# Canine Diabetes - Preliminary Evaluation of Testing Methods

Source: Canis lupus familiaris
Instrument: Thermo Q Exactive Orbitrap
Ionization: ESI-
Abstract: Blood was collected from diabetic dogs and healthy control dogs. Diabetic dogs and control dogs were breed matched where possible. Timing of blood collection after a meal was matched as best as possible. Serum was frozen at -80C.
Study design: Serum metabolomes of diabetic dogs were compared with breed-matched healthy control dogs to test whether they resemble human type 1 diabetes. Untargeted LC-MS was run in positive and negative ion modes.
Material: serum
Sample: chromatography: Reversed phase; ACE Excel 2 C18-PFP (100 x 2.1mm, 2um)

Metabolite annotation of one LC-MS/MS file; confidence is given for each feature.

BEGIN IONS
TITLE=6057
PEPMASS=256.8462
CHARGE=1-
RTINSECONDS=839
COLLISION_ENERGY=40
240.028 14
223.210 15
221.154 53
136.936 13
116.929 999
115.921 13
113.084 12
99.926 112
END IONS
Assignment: Not annotated.

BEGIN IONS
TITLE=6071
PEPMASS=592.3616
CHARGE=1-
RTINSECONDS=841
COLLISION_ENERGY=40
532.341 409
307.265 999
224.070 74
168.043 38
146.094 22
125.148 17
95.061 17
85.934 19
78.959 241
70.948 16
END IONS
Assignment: Lipid: LPC 20:2 (C28H54NO7P, [M+HCOO]-).
Peak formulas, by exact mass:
532.341 C27H51NO7P-
307.265 C20H35O2-
224.070 C7H15NO5P-
78.959 O3P-

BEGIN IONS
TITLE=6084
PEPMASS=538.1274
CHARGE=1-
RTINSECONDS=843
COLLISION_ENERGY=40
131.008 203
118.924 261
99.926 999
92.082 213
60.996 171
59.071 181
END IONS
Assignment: No confident match or formula.

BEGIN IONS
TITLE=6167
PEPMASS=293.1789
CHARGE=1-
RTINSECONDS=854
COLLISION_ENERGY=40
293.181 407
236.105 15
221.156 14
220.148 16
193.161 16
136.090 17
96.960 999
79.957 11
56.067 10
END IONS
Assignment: C14H29O4S-; most likely C14H30O4S as [M-H]-. No structure assigned. Likely class: Organic sulfuric acids and derivatives. Estimated probability 0.98.
Peak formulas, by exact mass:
293.181 precursor
96.960 HO4S-
Chance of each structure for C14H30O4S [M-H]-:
Myristyl sulfate, CCCCCCCCCCCCCCOS(=O)(=O)O: 30%
sodium-tetradecyl-sulfate, CCCCC(CC)CCC(CC(C)C)OS(=O)(=O)O: 29%
other: 41%

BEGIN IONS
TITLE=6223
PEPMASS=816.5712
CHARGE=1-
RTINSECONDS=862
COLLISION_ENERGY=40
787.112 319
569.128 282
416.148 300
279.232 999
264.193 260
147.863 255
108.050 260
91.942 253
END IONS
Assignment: Unassigned.

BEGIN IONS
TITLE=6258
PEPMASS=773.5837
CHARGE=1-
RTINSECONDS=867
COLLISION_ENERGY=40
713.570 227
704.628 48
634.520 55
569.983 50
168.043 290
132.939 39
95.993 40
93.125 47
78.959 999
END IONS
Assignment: C42H82N2O8P-; most likely C41H81N2O6P as [M+HCOO]-. No structure assigned. Estimated probability 0.98.
Peak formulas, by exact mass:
634.520 C35H73NO6P-
168.043 C4H11NO4P-
78.959 O3P-

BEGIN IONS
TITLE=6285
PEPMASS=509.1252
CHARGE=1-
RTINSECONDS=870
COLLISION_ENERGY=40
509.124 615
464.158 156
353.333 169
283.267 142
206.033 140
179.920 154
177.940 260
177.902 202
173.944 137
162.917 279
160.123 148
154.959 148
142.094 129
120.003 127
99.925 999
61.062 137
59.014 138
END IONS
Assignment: No confident match or formula.

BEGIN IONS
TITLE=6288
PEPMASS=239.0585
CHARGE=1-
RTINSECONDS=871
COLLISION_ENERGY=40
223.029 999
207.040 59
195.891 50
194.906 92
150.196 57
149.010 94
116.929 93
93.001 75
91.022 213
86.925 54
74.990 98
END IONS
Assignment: No confident match or formula.

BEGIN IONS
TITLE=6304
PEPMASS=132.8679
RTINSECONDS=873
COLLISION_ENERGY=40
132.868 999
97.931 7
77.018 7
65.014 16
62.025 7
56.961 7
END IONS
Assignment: Not annotated.

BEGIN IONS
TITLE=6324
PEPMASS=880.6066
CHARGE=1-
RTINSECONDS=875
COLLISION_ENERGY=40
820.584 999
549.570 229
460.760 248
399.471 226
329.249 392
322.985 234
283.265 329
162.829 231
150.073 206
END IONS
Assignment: Head-group and chain ions give phosphatidylcholine: PC 18:0_22:5, C48H86NO8P, [M+HCOO]-.
Peak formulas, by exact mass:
820.584 C47H83NO8P-
329.249 C22H33O2-
283.265 C18H35O2-

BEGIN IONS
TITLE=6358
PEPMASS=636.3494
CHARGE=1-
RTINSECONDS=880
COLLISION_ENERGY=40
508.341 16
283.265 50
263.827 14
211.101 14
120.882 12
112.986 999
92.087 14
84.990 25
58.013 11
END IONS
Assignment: The ion is C28H56NNaO11P-. Another ion of the same compound would help confirm this. Estimated probability 0.98.
Peak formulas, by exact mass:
283.265 C18H35O2-
112.986 C2H2NaO4-

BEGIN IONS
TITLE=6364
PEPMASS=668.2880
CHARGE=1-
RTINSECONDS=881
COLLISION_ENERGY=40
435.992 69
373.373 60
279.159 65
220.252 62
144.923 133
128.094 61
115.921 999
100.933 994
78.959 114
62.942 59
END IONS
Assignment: No annotation.

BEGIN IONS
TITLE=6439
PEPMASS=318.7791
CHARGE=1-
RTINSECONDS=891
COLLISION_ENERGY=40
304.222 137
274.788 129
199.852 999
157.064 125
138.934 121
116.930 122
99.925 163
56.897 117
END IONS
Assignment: Unassigned.

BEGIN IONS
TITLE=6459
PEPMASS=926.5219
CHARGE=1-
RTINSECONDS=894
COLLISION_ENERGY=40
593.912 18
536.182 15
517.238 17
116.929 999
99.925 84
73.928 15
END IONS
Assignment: Unassigned.

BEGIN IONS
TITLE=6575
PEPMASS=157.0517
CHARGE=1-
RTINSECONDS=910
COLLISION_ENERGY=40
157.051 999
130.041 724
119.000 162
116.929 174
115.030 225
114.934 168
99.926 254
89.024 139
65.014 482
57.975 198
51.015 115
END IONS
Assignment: C8H5N4-; most likely C8H6N4 as [M-H]-. No structure assigned. Estimated probability 0.94.
Peak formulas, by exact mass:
157.051 precursor
130.041 C7H4N3-
65.014 C3HN2-
Chance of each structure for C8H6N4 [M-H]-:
[3-(cyanoamino)phenyl]cyanamide, N#CNc1cccc(NC#N)c1: 13%
[2-(cyanoamino)phenyl]cyanamide, N#CNc1ccccc1NC#N: 7%
other: 80%

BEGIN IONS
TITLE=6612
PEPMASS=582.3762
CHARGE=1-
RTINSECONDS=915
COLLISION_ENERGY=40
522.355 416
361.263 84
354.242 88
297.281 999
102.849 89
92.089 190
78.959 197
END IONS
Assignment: Lipid: LPC 19:0 (C27H56NO7P, [M+HCOO]-).
Peak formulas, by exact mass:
354.242 C16H37NO5P-
297.281 C19H37O2-
78.959 O3P-

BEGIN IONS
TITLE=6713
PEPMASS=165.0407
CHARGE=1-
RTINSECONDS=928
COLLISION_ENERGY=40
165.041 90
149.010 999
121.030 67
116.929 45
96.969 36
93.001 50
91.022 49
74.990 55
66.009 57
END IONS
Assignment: No annotation.

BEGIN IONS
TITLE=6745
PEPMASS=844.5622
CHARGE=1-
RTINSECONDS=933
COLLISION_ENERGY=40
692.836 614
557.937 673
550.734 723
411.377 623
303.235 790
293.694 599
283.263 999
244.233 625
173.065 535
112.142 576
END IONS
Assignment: Unassigned.
